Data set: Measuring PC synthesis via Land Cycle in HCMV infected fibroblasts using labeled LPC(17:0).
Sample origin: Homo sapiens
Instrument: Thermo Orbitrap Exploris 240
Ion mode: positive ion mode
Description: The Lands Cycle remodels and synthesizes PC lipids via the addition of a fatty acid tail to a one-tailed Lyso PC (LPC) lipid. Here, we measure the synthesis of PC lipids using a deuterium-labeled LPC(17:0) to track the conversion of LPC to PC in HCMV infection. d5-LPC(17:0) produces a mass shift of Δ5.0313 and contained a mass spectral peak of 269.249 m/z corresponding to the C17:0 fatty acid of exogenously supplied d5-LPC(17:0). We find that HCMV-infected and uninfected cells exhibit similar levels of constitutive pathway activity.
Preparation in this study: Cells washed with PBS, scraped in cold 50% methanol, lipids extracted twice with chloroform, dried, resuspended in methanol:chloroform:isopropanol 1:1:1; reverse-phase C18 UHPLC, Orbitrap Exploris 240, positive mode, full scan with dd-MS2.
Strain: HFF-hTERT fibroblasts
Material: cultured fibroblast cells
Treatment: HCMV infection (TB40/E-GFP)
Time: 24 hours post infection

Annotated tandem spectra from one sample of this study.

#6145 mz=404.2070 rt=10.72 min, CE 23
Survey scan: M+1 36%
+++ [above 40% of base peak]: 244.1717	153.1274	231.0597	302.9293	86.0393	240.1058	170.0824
Not annotated.

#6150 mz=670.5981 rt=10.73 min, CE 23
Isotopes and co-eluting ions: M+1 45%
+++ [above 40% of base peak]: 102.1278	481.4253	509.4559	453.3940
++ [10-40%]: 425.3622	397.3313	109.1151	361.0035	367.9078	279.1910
Ion formula C40H80NO6+; adduct and structure open. Likely class: Glycerolipids. Estimated probability 0.99.
Assigned peaks: 397.3313 = C24H45O4+ | 425.3622 = C26H49O4+ | 453.3940 = C28H53O4+ | 481.4253 = C30H57O4+ | 509.4559 = C32H61O4+

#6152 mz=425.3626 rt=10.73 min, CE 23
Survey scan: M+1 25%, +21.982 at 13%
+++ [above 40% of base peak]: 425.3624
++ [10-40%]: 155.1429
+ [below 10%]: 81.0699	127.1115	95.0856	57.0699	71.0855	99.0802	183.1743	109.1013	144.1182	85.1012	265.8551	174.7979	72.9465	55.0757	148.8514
Ion formula C26H49O4+; adduct and structure open. May be an in-source fragment. Estimated probability 1.00.
Assigned peaks: 57.0699 = C4H9+ | 71.0855 = C5H11+ | 81.0699 = C6H9+ | 85.1012 = C6H13+ | 95.0856 = C7H11+ | 99.0802 = C6H11O+ | 109.1013 = C8H13+ | 127.1115 = C8H15O+ | 155.1429 = C10H19O+ | 183.1743 = C12H23O+ | 425.3624 = precursor

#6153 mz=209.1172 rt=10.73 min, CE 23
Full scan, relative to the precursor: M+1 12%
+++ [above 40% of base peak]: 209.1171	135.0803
Ion formula C12H17O3+; adduct and structure open. Estimated probability 0.98.
Assigned peaks: 135.0803 = C9H11O+ loss of C3H6O2 | 209.1171 = precursor

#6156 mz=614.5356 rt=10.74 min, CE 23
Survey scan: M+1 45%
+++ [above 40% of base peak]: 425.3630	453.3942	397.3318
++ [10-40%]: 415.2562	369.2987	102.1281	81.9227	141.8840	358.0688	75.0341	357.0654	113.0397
Ion C36H72NO6+, likely [M+NH4]+ of C36H68O6; structure open. Likely class: Glycerolipids. Estimated probability 0.96.
Assigned peaks: 369.2987 = C22H41O4+ | 397.3318 = C24H45O4+ | 425.3630 = C26H49O4+ | 453.3942 = C28H53O4+

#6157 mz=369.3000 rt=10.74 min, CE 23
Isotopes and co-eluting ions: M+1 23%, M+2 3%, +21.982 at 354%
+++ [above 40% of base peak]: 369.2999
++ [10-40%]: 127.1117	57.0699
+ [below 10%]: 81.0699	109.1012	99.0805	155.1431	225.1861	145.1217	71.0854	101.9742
Ion formula C22H41O4+; adduct and structure open. Likely class: Fatty Acyls. May be an in-source fragment. Estimated probability 1.00.
Assigned peaks: 57.0699 = C4H9+ | 71.0854 = C5H11+ | 81.0699 = C6H9+ | 99.0805 = C6H11O+ | 109.1012 = C8H13+ | 127.1117 = C8H15O+ | 145.1217 = C8H17O2+ | 155.1431 = C10H19O+ | 369.2999 = precursor

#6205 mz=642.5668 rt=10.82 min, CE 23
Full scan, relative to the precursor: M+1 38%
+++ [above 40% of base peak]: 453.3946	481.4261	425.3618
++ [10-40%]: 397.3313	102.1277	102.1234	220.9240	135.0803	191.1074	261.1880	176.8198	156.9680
Ion formula C38H76NO6+; adduct and structure open. Likely class: Glycerolipids. Estimated probability 1.00.
Assigned peaks: 135.0803 = C9H11O+ | 191.1074 = C12H15O2+ | 397.3313 = C24H45O4+ | 425.3618 = C26H49O4+ | 453.3946 = C28H53O4+ | 481.4261 = C30H57O4+

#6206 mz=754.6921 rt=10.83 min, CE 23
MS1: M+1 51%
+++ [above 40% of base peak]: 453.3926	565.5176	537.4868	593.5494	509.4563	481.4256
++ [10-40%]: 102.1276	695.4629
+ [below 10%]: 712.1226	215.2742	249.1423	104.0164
Ion formula C46H92NO6+; adduct and structure open. Likely class: Glycerolipids. Estimated probability 0.99.
Assigned peaks: 453.3926 = C28H53O4+ | 481.4256 = C30H57O4+ | 509.4563 = C32H61O4+ | 537.4868 = C34H65O4+ | 565.5176 = C36H69O4+ | 593.5494 = C38H73O4+

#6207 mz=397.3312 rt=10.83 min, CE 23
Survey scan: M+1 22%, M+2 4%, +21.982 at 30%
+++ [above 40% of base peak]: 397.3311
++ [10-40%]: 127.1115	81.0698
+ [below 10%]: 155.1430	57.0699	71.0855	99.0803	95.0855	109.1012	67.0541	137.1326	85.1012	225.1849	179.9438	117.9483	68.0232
Ion formula C24H45O4+; adduct and structure open. Likely class: Fatty Acyls. Estimated probability 0.99.
Assigned peaks: 57.0699 = C4H9+ | 67.0541 = C5H7+ | 71.0855 = C5H11+ | 81.0698 = C6H9+ | 85.1012 = C6H13+ | 95.0855 = C7H11+ | 99.0803 = C6H11O+ | 109.1012 = C8H13+ | 127.1115 = C8H15O+ | 137.1326 = C10H17+ | 155.1430 = C10H19O+ | 225.1849 = C14H25O2+ | 397.3311 = precursor

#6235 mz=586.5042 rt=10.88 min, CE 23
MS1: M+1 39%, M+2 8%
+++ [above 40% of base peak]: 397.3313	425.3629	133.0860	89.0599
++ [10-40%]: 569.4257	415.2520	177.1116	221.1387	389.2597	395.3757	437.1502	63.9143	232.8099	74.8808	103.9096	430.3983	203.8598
Ion formula probably C34H68NO6+.
Assigned peaks: 397.3313 = C24H45O4+ | 425.3629 = C26H49O4+

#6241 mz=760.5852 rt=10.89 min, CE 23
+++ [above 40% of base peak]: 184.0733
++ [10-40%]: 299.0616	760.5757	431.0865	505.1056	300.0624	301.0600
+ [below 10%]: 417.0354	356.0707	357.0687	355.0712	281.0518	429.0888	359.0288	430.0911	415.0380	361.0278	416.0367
Ion C42H83NO8P+, likely [M+H]+ of C42H82NO8P; structure open. Likely class: Glycerophospholipids. Estimated probability 0.92.
Assigned peaks: 184.0733 = C5H15NO4P+ | 760.5757 = precursor

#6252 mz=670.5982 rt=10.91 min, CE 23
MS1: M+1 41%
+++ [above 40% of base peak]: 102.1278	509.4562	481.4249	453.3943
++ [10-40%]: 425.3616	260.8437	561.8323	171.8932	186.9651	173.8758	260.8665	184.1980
Ion formula C40H80NO6+; adduct and structure open. Likely class: Glycerolipids. Estimated probability 0.99.
Assigned peaks: 425.3616 = C26H49O4+ | 453.3943 = C28H53O4+ | 481.4249 = C30H57O4+ | 509.4562 = C32H61O4+

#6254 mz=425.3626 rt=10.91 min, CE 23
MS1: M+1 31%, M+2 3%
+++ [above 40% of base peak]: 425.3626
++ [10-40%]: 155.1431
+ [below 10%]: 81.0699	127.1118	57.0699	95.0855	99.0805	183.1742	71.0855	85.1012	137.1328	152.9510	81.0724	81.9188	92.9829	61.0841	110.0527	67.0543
Ion formula C26H49O4+; adduct and structure open. May be an in-source fragment. Estimated probability 1.00.
Assigned peaks: 57.0699 = C4H9+ | 67.0543 = C5H7+ | 71.0855 = C5H11+ | 81.0699 = C6H9+ | 85.1012 = C6H13+ | 95.0855 = C7H11+ | 99.0805 = C6H11O+ | 127.1118 = C8H15O+ | 137.1328 = C10H17+ | 155.1431 = C10H19O+ | 183.1742 = C12H23O+ | 425.3626 = precursor

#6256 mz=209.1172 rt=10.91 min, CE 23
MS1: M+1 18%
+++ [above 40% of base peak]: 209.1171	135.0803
Ion formula C12H17O3+; adduct and structure open. Estimated probability 0.98.
Assigned peaks: 135.0803 = C9H11O+ loss of C3H6O2 | 209.1171 = precursor

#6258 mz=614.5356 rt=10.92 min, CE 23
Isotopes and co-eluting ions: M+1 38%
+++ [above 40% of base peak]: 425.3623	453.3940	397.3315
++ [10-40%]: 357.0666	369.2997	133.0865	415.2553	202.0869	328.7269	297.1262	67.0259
Ion C36H72NO6+, likely [M+NH4]+ of C36H68O6; structure open. Likely class: Glycerolipids. Estimated probability 0.98.
Assigned peaks: 369.2997 = C22H41O4+ | 397.3315 = C24H45O4+ | 425.3623 = C26H49O4+ | 453.3940 = C28H53O4+

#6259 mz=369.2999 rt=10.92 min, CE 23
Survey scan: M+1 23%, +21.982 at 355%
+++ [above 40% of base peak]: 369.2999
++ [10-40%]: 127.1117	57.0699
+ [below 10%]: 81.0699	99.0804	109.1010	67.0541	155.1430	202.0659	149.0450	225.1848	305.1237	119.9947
Ion formula C22H41O4+; adduct and structure open. Likely class: Fatty Acyls. May be an in-source fragment. Estimated probability 1.00.
Assigned peaks: 57.0699 = C4H9+ | 67.0541 = C5H7+ | 81.0699 = C6H9+ | 99.0804 = C6H11O+ | 109.1010 = C8H13+ | 127.1117 = C8H15O+ | 155.1430 = C10H19O+ | 225.1848 = C14H25O2+ | 369.2999 = precursor

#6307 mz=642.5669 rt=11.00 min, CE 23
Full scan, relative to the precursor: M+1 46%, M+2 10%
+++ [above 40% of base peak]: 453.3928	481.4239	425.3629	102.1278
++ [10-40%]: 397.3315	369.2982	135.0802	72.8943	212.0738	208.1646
Ion formula C38H76NO6+; adduct and structure open. Likely class: Glycerolipids. Estimated probability 1.00.
Assigned peaks: 135.0802 = C9H11O+ | 397.3315 = C24H45O4+ | 425.3629 = C26H49O4+ | 453.3928 = C28H53O4+ | 481.4239 = C30H57O4+

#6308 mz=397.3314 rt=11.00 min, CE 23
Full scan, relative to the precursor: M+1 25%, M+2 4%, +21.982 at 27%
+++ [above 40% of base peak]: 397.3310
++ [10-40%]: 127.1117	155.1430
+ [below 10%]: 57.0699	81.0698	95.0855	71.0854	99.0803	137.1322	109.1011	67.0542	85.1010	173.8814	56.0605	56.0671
Ion formula C24H45O4+; adduct and structure open. Likely class: Fatty Acyls. Estimated probability 0.99.
Assigned peaks: 57.0699 = C4H9+ | 67.0542 = C5H7+ | 71.0854 = C5H11+ | 81.0698 = C6H9+ | 85.1010 = C6H13+ | 95.0855 = C7H11+ | 99.0803 = C6H11O+ | 109.1011 = C8H13+ | 127.1117 = C8H15O+ | 137.1322 = C10H17+ | 155.1430 = C10H19O+ | 397.3310 = precursor

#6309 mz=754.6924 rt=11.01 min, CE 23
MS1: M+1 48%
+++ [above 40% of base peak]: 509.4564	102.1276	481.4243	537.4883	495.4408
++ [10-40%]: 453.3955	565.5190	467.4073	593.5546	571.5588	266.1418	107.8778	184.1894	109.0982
Ion formula C46H92NO6+; adduct and structure open. Likely class: Glycerolipids. Estimated probability 1.00.
Assigned peaks: 481.4243 = C30H57O4+ | 495.4408 = C31H59O4+ | 509.4564 = C32H61O4+ | 537.4883 = C34H65O4+ | 565.5190 = C36H69O4+

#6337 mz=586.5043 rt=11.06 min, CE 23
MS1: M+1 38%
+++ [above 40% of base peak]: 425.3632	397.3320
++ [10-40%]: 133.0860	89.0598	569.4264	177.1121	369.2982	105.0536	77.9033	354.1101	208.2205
Ion formula probably C34H68NO6+.
Assigned peaks: 105.0536 = C4H9O3+ | 397.3320 = C24H45O4+ | 425.3632 = C26H49O4+

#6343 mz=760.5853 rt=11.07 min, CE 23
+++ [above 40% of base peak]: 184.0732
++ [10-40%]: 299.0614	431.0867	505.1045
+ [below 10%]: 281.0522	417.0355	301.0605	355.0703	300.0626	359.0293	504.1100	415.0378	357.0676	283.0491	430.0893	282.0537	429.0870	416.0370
Ion C42H83NO8P+, likely [M+H]+ of C42H82NO8P; structure open. Likely class: Glycerophospholipids. Estimated probability 0.92.
Assigned peaks: 184.0732 = C5H15NO4P+

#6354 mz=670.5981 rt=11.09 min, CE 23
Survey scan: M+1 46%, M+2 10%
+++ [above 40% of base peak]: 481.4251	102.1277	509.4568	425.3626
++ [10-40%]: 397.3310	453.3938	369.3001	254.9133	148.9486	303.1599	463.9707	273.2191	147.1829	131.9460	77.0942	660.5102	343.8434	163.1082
Ion formula C40H80NO6+; adduct and structure open. Likely class: Glycerolipids. Estimated probability 0.99.
Assigned peaks: 369.3001 = C22H41O4+ | 397.3310 = C24H45O4+ | 425.3626 = C26H49O4+ | 453.3938 = C28H53O4+ | 481.4251 = C30H57O4+ | 509.4568 = C32H61O4+

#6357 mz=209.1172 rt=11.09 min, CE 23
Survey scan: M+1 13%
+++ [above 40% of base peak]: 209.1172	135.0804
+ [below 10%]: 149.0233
Ion formula C12H17O3+; adduct and structure open. Estimated probability 0.98.
Assigned peaks: 135.0804 = C9H11O+ loss of C3H6O2 | 209.1172 = precursor

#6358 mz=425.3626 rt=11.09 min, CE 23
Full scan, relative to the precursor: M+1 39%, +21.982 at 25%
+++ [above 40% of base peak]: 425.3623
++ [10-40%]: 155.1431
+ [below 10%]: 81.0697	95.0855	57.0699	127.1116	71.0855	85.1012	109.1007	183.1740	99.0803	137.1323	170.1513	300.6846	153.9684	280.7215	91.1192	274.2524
Ion formula C26H49O4+; adduct and structure open. May be an in-source fragment. Estimated probability 1.00.
Assigned peaks: 57.0699 = C4H9+ | 71.0855 = C5H11+ | 81.0697 = C6H9+ | 85.1012 = C6H13+ | 95.0855 = C7H11+ | 99.0803 = C6H11O+ | 109.1007 = C8H13+ | 127.1116 = C8H15O+ | 137.1323 = C10H17+ | 155.1431 = C10H19O+ | 183.1740 = C12H23O+ | 425.3623 = precursor

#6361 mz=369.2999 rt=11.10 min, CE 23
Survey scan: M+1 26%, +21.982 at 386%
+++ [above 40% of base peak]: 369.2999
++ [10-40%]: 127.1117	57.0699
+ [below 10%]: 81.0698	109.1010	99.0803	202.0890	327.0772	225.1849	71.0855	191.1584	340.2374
Ion formula C22H41O4+; adduct and structure open. Likely class: Fatty Acyls. May be an in-source fragment. Estimated probability 1.00.
Assigned peaks: 57.0699 = C4H9+ | 71.0855 = C5H11+ | 81.0698 = C6H9+ | 99.0803 = C6H11O+ | 109.1010 = C8H13+ | 127.1117 = C8H15O+ | 225.1849 = C14H25O2+ | 369.2999 = precursor

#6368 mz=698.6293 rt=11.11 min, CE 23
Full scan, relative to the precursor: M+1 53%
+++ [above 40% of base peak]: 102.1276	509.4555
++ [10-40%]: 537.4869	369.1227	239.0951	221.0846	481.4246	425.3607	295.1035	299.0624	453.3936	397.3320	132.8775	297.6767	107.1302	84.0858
Ion formula C42H84NO6+; adduct and structure open. Likely class: Glycerolipids. Estimated probability 0.99.
Assigned peaks: 397.3320 = C24H45O4+ | 453.3936 = C28H53O4+ | 481.4246 = C30H57O4+ | 509.4555 = C32H61O4+ | 537.4869 = C34H65O4+

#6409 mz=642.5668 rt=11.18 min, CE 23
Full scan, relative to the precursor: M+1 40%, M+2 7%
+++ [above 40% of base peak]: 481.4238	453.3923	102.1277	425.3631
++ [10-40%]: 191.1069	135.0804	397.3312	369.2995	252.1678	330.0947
Ion formula C38H76NO6+; adduct and structure open. Likely class: Glycerolipids. Estimated probability 1.00.
Assigned peaks: 135.0804 = C9H11O+ | 191.1069 = C12H15O2+ | 369.2995 = C22H41O4+ | 397.3312 = C24H45O4+ | 425.3631 = C26H49O4+ | 453.3923 = C28H53O4+ | 481.4238 = C30H57O4+

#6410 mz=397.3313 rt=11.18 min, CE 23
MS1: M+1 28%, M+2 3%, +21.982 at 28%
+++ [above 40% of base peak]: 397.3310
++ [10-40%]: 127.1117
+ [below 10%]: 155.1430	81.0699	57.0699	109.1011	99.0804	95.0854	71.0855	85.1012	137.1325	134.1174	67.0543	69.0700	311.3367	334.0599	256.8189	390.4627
Ion formula C24H45O4+; adduct and structure open. Likely class: Fatty Acyls. Estimated probability 0.99.
Assigned peaks: 57.0699 = C4H9+ | 67.0543 = C5H7+ | 69.0700 = C5H9+ | 71.0855 = C5H11+ | 81.0699 = C6H9+ | 85.1012 = C6H13+ | 95.0854 = C7H11+ | 99.0804 = C6H11O+ | 109.1011 = C8H13+ | 127.1117 = C8H15O+ | 137.1325 = C10H17+ | 155.1430 = C10H19O+ | 397.3310 = precursor

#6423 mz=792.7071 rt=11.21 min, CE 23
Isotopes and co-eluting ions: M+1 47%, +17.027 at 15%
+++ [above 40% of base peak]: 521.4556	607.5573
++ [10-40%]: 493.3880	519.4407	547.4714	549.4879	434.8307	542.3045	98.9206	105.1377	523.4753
Level 3: TG 46:2 | C49H90O6 | [M+NH4]+.
Assigned peaks: 493.3880 = C30H53O5+ | 519.4407 = C33H59O4+ | 521.4556 = C33H61O4+ | 547.4714 = C35H63O4+ | 549.4879 = C35H65O4+
